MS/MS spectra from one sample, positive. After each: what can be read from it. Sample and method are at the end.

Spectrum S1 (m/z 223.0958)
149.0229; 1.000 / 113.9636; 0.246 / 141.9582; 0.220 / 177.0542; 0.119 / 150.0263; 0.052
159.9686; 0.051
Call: C12H14O4, seen as [M+H]+; assigned to Diethyl phthalate, CCOC(=O)c1ccccc1C(=O)OCC. Class: Benzene and substituted derivatives. Confidence 0.95. tR 869 s.
Fragment ions: m/z 177.0542 C10H9O3+ (C2H6O lost) | m/z 149.0229 C8H5O3+ (C4H10O lost)
Possible structures for C12H14O4 [M+H]+ (probability): Diethyl phthalate, CCOC(=O)c1ccccc1C(=O)OCC (95%) | none of these (5%)

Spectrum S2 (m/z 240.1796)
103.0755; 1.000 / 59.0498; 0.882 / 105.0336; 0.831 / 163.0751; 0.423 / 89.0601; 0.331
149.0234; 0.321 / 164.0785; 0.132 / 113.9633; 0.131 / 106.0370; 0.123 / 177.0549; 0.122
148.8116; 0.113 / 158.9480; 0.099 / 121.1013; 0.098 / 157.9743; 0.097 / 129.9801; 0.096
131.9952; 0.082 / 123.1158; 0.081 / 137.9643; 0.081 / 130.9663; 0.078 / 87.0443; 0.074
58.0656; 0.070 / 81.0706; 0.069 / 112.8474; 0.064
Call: [M+NH4]+ of C10H22O5: Tetraglyme, COCCOCCOCCOCCOC, or an isomer much like it. Class: Organooxygen compounds. Confidence 0.94. tR 859 s.
Fragment ions: m/z 123.1158 C9H15+ | m/z 121.1013 C9H13+ | m/z 103.0755 C5H11O2+ | m/z 89.0601 C4H9O2+ | m/z 87.0443 C4H7O2+ | m/z 81.0706 C6H9+ | m/z 59.0498 C3H7O+
Possible structures for C10H22O5 [M+NH4]+ (probability): Tetraglyme, COCCOCCOCCOCCOC (44%) | none of these (56%)

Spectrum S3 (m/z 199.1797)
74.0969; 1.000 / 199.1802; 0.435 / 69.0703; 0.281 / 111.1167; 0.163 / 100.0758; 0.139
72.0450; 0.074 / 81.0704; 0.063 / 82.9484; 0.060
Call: C11H23N2O+; most likely C11H22N2O as [M+H]+. No structure assigned. Class: Organic carbonic acids and derivatives. Confidence 0.89. tR 742 s.
Fragment ions: m/z 199.1802 C11H23N2O+ precursor | m/z 111.1167 C8H15+ (C3H8N2O lost) | m/z 100.0758 C5H10NO+ (C6H13N lost) | m/z 81.0704 C6H9+ | m/z 74.0969 C4H12N+ | m/z 72.0450 C3H6NO+ | m/z 69.0703 C5H9+
Possible structures for C11H22N2O [M+H]+ (probability): 3-cyclohexyl-1,1-diethylurea, CCN(CC)C(=O)NC1CCCCC1 (22%) | none of these (78%)

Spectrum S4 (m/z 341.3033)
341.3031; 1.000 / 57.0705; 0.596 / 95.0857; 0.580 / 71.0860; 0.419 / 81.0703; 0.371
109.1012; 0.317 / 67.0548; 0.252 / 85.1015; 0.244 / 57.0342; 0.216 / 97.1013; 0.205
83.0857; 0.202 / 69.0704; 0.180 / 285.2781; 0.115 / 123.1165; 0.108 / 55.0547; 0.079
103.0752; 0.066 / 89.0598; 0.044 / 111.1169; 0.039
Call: Ion formula C21H41O3+; adduct and structure open. Class: Glycerolipids. Confidence 1.00. tR 730 s.
Fragment ions: m/z 341.3031 C21H41O3+ precursor | m/z 285.2781 C18H37O2+ (C3H4O lost) | m/z 123.1165 C9H15+ | m/z 111.1169 C8H15+ | m/z 109.1012 C8H13+ | m/z 103.0752 C5H11O2+ | m/z 97.1013 C7H13+ | m/z 95.0857 C7H11+ | m/z 85.1015 C6H13+ | m/z 83.0857 C6H11+ | m/z 81.0703 C6H9+ | m/z 71.0860 C5H11+ | m/z 69.0704 C5H9+ | m/z 67.0548 C5H7+ | m/z 57.0705 C4H9+ | m/z 57.0342 C3H5O+ | m/z 55.0547 C4H7+

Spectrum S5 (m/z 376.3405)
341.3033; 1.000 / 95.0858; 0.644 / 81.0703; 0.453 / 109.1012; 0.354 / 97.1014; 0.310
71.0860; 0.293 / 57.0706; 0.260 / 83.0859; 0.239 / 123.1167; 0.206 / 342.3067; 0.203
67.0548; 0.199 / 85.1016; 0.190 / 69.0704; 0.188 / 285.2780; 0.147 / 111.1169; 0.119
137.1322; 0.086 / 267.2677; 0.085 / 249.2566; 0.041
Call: MG 18:0, C21H42O4, [M+NH4]+ (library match). The spectrum gives chain length, not branching or attachment site. tR 732 s.
Fragment ions: m/z 341.3033 C21H41O3+ (H2O + NH3 lost) | m/z 285.2780 C18H37O2+ (C3H9NO2 lost) | m/z 267.2677 C18H35O+ | m/z 249.2566 C18H33+ | m/z 137.1322 C10H17+ | m/z 123.1167 C9H15+ | m/z 111.1169 C8H15+ | m/z 109.1012 C8H13+ | m/z 97.1014 C7H13+ | m/z 95.0858 C7H11+ | m/z 85.1016 C6H13+ | m/z 83.0859 C6H11+ | m/z 81.0703 C6H9+ | m/z 71.0860 C5H11+

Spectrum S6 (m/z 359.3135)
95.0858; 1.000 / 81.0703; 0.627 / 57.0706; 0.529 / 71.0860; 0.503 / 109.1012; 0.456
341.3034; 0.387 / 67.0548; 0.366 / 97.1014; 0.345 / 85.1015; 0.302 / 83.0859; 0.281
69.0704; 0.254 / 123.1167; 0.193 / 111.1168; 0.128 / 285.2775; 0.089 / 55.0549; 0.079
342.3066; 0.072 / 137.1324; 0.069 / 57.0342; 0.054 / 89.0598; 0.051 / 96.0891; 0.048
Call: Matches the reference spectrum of MG 18:0: C21H42O4, ion [M+H]+. The spectrum gives chain length, not branching or attachment site. Class: monoacylglycerol. tR 740 s.
Fragment ions: m/z 341.3034 C21H41O3+ (H2O lost) | m/z 285.2775 C18H37O2+ (C3H6O2 lost) | m/z 137.1324 C10H17+ | m/z 123.1167 C9H15+ | m/z 111.1168 C8H15+ | m/z 109.1012 C8H13+ | m/z 97.1014 C7H13+ | m/z 95.0858 C7H11+ | m/z 85.1015 C6H13+ | m/z 83.0859 C6H11+ | m/z 81.0703 C6H9+ | m/z 71.0860 C5H11+ | m/z 69.0704 C5H9+ | m/z 67.0548 C5H7+ | m/z 57.0706 C4H9+ | m/z 57.0342 C3H5O+ | m/z 55.0549 C4H7+

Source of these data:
Organisms in the study include: Bacteria, Fungi
MS platform: Q Exactive Plus
Setting: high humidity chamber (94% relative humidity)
Material: building material coupon swab
Title: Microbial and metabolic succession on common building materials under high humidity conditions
Tags: metabolomics, built environment
